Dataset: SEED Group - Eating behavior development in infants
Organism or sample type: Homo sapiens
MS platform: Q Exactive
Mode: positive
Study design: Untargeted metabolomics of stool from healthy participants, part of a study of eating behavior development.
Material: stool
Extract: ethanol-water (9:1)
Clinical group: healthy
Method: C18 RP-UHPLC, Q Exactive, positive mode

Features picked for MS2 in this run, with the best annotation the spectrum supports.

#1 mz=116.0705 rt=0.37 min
55.0183	15	C3H3O+ loss of C2H7NO
55.0547	8	C4H7+ loss of CH3NO2
56.0500	2	C3H6N+ loss of C2H4O2
57.0339	3	C3H5O+ loss of C2H5NO
70.0654	36	C4H8N+ loss of CH2O2
71.0494	6	C4H7O+ loss of CH3NO
72.0446	5	C3H6NO+ loss of C2H4O
74.0603	2
98.0600	37	C5H8NO+ loss of H2O
116.0706	100	C5H10NO2+ (precursor)
-> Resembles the [M+H]+ spectrum of 5-aminolevulinic acid (NCC(=O)CCC(=O)O, m/z 132.0655); the precursor differs by -O. 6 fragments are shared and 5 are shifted. Likely C5H9NO2, observed as [M+H]+. Treat the relationship as a lead only.

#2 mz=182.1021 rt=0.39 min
87.0441	41	C4H7O2+ loss of C2H9NO3
89.0598	20	C4H9O2+ loss of C2H7NO3
103.0390	100	C4H7O3+ loss of C2H9NO2
107.0703	28	C4H11O3+ loss of C2H5NO2
113.9637	19
119.0492	13
119.0703	27	C5H11O3+ loss of CH5NO2
123.0441	24
136.0758	63
165.0547	25
-> Likely formula C6H12O5 ([M+NH4]+, ion C6H16NO5+). Confidence 0.92.

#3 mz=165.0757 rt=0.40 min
59.0496	6	C3H7O+ loss of C3H6O4
87.0441	44	C4H7O2+ loss of C2H6O3
89.0597	28	C4H9O2+ loss of C2H4O3
103.0390	100	C4H7O3+ loss of C2H6O2
104.0423	2
107.0703	8	C4H11O3+ loss of C2H2O2
119.0703	6	C5H11O3+ loss of CH2O2
120.0807	3
123.0441	4
-> Composition C6H13O5+; not identified further. Confidence 1.00.

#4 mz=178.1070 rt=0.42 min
70.0654	3
72.0447	100	C3H6NO+ loss of C4H10O3
88.0757	6	C4H10NO+ loss of C3H6O3
89.0598	13	C4H9O2+ loss of C3H7NO2
103.0390	14	C4H7O3+ loss of C3H9NO
104.0306	3
113.0359	3
116.0706	39	C5H10NO2+ loss of C2H6O2
150.1125	5	C6H16NO3+ loss of CO
172.9523	9
-> Likely formula C7H15NO4 ([M+H]+, ion C7H16NO4+). Confidence 0.89.
Ranked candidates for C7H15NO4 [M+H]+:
2-(2-hydroxyethoxy)ethyl N,N-dimethylcarbamate, CN(C)C(=O)OCCOCCO (0.48)
not listed (0.52)

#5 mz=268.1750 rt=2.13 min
59.0495	13	C3H7O+
87.0441	87	C4H7O2+ loss of C7H19NO4
89.0597	100	C4H9O2+ loss of C7H17NO4
103.0754	15	C5H11O2+ loss of C6H15NO4
131.0703	65	C6H11O3+ loss of C5H15NO3
133.0859	38
175.0965	31	C8H15O4+ loss of C3H11NO2
177.1120	22	C8H17O4+ loss of C3H9NO2
244.9365	13
251.1485	14	C11H23O6+ loss of NH3
-> Likely formula C11H22O6 ([M+NH4]+, ion C11H26NO6+). Confidence 0.93.
Ranked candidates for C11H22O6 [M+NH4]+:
COCCOCCOCCOCCOCC=O (0.22)
methyl 3-[2-[2-(2-methoxyethoxy)ethoxy]ethoxy]propanoate, COCCOCCOCCOCCC(=O)OC (0.14)
not listed (0.64)

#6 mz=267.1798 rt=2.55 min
73.0284	14	C3H5O2+ loss of C9H22O4
73.0650	69	C4H9O+ loss of C8H18O5
89.0598	100	C4H9O2+ loss of C8H18O4
117.0545	17	C5H9O3+ loss of C7H18O3
117.0909	63	C6H13O2+ loss of C6H14O4
133.0860	39
151.0731	9
179.0679	8
209.1149	47
244.9370	19
-> Composition C12H27O6+; not identified further. Likely class: Organooxygen compounds. Confidence 1.00.

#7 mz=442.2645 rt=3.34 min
87.0442	13	C4H7O2+
89.0598	38	C4H9O2+
133.0860	18
169.0861	16	C9H13O3+
187.0966	100	C9H15O4+
231.1231	26	C11H19O5+
275.1488	11
407.2264	12	C19H35O9+ loss of H2O + NH3
410.1992	18
410.7010	10
-> Likely formula C19H36O10 ([M+NH4]+, ion C19H40NO10+). Confidence 0.92.
Ranked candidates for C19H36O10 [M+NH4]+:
O=C(O)CCCCCC(=O)OCCOCCOCCOCCOCCOCCO (in silico) (0.16)
not listed (0.84)

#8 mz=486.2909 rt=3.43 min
87.0441	8	C4H7O2+
89.0597	31	C4H9O2+
125.0596	6	C7H9O2+
133.0860	19
143.0702	7	C7H11O3+
169.0859	19	C9H13O3+
187.0965	100	C9H15O4+
231.1228	28	C11H19O5+
275.1488	17
451.2521	11	C21H39O10+ loss of H2O + NH3
-> Likely formula C21H40O11 ([M+NH4]+, ion C21H44NO11+). Confidence 0.94.
Ranked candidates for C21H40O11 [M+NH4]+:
O=C(O)CCCCCC(=O)OCCOCCOCCOCCOCCOCCOCCO (in silico) (0.16)
not listed (0.84)

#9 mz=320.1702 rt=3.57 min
79.0545	4	C6H7+
81.0701	21	C6H9+
95.0856	5	C7H11+
105.0699	4
123.0805	100	C8H11O+ loss of C6H15NO6
124.0839	5
183.1017	39	C10H15O3+ loss of C4H11NO4
184.1049	2
-> Likely formula C14H22O7 ([M+NH4]+, ion C14H26NO7+). Confidence 0.99.
Ranked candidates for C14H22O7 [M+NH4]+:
(3,4-diacetyloxy-5,6-dimethyloxan-2-yl)methyl acetate, CC(=O)OCC1OC(C)C(C)C(OC(C)=O)C1OC(C)=O (0.10)
CC(=O)OCC1OC(C)C(OC(C)=O)C(OC(C)=O)C1C (0.03)
not listed (0.87)

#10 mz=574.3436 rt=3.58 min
87.0442	10	C4H7O2+
89.0598	52	C4H9O2+
125.0598	7	C7H9O2+
133.0860	29
143.0703	8	C7H11O3+
169.0860	21	C9H13O3+
177.1120	7	C8H17O4+
187.0966	100	C9H15O4+
231.1229	30	C11H19O5+
275.1487	16	C13H23O6+
-> Likely formula C25H48O13 ([M+NH4]+, ion C25H52NO13+). Confidence 0.96.
Ranked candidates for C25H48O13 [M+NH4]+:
O=C(O)CCCCCC(=O)OCCOCCOCCOCCOCCOCCOCCOCCOCCO (in silico) (0.19)
not listed (0.81)

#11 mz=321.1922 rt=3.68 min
97.1013	8	C7H13+
108.0808	6
125.0962	8	C8H13O+ loss of C7H16O6
150.0916	9
168.1020	11
178.0865	7
215.1281	100	C11H19O4+ loss of C4H10O3
216.1316	6
259.1539	6	C13H23O5+ loss of C2H6O2
303.1795	20	C15H27O6+ loss of H2O
-> Likely formula C15H28O7 ([M+H]+, ion C15H29O7+). Confidence 0.98.
Ranked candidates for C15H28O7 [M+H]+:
O=C(O)CCCCCCCC(=O)OCCOCCOCCO (in silico) (0.12)
O=C(CCCCCCCC(=O)OCCOCCO)OCCO (in silico) (0.08)
not listed (0.80)

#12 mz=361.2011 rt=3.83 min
121.0648	28	C8H9O+
147.0804	100	C10H11O+
171.0805	43	C12H11O+ loss of C9H18O4
173.0961	39	C12H13O+ loss of C9H16O4
223.1118	22
265.1585	16	C19H21O+ loss of C2H8O4
279.1735	14	C20H23O+ loss of CH6O4
289.1582	21	C21H21O+ loss of H8O4
307.1685	20	C21H23O2+ loss of 3 H2O
343.1906	31	C21H27O4+ loss of H2O
-> Likely formula C21H28O5 ([M+H]+, ion C21H29O5+). Confidence 1.00.
Ranked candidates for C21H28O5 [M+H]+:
prednisolone, CC12C=CC(=O)C=C1CCC1C2C(O)CC2(C)C1CCC2(O)C(=O)CO (0.23)
CC12C=CC(=O)C=C1C(O)CC1C2CCC2(C)C1CCC2(O)C(=O)CO (0.04)
CC12C=CC(=O)C=C1CCC1C2CCC2(C)C(O)(C(=O)CO)CCC12O (0.03)
not listed (0.70)

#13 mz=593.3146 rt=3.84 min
71.0496	2	C4H7O+
73.0288	3	C3H5O2+
73.0650	2	C4H9O+
87.0442	8	C4H7O2+
89.0597	31	C4H9O2+
103.0391	2	C4H7O3+
133.0860	13
144.0772	2
177.1122	5	C8H17O4+
593.3146	100	C26H50NaO13+ (precursor)
-> Likely formula C26H50O13 ([M+Na]+, ion C26H50NaO13+). This ion alone may not settle the call. Confidence 0.92.

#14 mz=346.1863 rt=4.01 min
79.0544	7	C6H7+
91.0543	13	C7H7+
93.0700	7	C7H9+
95.0492	15
105.0699	14	C8H9+
107.0856	26	C8H11+
131.0856	71	C10H11+
149.0962	100	C10H13O+ loss of C6H15NO6
209.1174	21
269.1382	10
-> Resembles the [M+NH4]+ spectrum of 2-(hydroxymethyl)-6-(6-hydroxy-6-methyl-3-propan-2-ylcyclohex-3-en-1-yl)oxyoxane-3,4,5-triol (CC(C)C1=CCC(C)(O)C(OC2OC(CO)C(O)C(O)C2O)C1, m/z 350.2173); the precursor differs by -H4. (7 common, 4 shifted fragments) Likely C16H24O7, observed as [M+NH4]+. The formula is firmer than the structure.

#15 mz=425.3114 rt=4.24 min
57.0339	9	C3H5O+
59.0496	100	C3H7O+
81.0700	3
89.0597	4	C4H9O2+
115.0753	4
117.0910	27	C6H13O2+
175.1328	7	C9H19O3+
197.1535	4	C12H21O2+
213.1485	42	C12H21O3+
214.1519	12
-> Likely formula C21H44O8 ([M+H]+, ion C21H45O8+). Confidence 0.78.
Ranked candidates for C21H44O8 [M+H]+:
PPG (7), CC(O)COC(C)COC(C)COC(C)COC(C)COC(C)COC(C)CO (0.25)
not listed (0.75)

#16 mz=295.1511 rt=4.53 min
71.0494	21	C4H7O+
83.0856	3	C6H11+
93.0699	4	C7H9+
95.0855	13	C7H11+
107.0856	6	C8H11+ loss of C6H13NaO5
135.1168	17	C10H15+ loss of C4H9NaO5
153.1275	24	C10H17O+ loss of C4H7NaO4
175.1098	6	C10H16NaO+ loss of C4H8O4
235.1306	46	C12H20NaO3+ loss of C2H4O2
295.1511	100	C14H24NaO5+ (precursor)
-> Composition C14H24NaO5+; not identified further. This ion alone may not settle the call. Confidence 0.90.

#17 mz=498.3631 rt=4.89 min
81.0700	6	C6H9+
87.0442	4	C4H7O2+
89.0597	18	C4H9O2+
95.0855	5	C7H11+
121.1011	4	C9H13+
133.0860	7
163.1481	5	C12H19+
225.1850	100	C14H25O2+
226.1884	6
243.1953	18	C14H27O3+
-> Likely formula C24H48O9 ([M+NH4]+, ion C24H52NO9+). Confidence 0.98.

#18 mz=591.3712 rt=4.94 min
67.0546	4	C5H7+
73.0286	5	C3H5O2+
79.0544	4	C6H7+
81.0701	5	C6H9+
87.0441	10	C4H7O2+
89.0597	35	C4H9O2+
133.0859	18
157.1011	4	C12H13+
171.1380	10	C10H19O2+
591.3727	100	C28H56NaO11+ (precursor)
-> Likely formula C28H56O11 ([M+Na]+, ion C28H56NaO11+). This ion alone may not settle the call. Confidence 0.92.

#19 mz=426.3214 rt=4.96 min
58.0655	27
89.0597	21
109.1011	22	C8H13+
143.1068	27	C8H15O2+
171.1382	24	C10H19O2+
232.9281	20
286.9641	20
355.2631	100	C24H35O2+ loss of H9NO3
373.2739	35	C24H37O3+ loss of 2 H2O + NH3
399.1163	17
-> Composition C24H44NO5+; not identified further. Confidence 1.00.

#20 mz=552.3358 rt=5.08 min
67.0545	10	C5H7+
73.0287	9	C3H5O2+
81.0700	12	C6H9+
87.0442	17	C4H7O2+
89.0597	50	C4H9O2+
95.0856	8	C7H11+
133.0860	26
145.1014	8	C11H13+
215.1279	100	C11H19O4+
347.2063	8	C17H31O7+
-> Likely formula C26H46O11 ([M+NH4]+, ion C26H50NO11+). Confidence 0.97.
Ranked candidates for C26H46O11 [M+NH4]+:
O=C(O)CCCCCCCC(=O)OCCOCCOCCOCCOC(=O)CCCCCCCC(=O)O (in silico) (0.13)
not listed (0.87)
